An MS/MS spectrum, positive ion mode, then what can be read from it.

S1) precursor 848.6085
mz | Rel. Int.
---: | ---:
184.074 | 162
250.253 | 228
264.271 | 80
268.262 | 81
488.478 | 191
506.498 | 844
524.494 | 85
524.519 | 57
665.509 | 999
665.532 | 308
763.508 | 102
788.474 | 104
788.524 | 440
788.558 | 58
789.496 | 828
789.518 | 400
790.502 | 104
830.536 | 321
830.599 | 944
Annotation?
[M+H]+ of Hex2Cer 33:1;O2, C45H85NO13. It comes off at 5.5 min.
Assigned peaks: m/z 184.074 C9H12O4+• | m/z 250.253 C17H32N+ | m/z 264.271 C18H34N+ | m/z 506.498 C33H64NO2+ | m/z 763.508 C39H73NO13+• | m/z 788.558 C42H78NO12+ | m/z 830.599 C45H84NO12+

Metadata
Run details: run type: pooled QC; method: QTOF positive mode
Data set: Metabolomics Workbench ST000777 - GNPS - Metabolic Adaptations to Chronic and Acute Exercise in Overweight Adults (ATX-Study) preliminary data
Tags: Metabolomics Workbench, ST000777, MS analysis
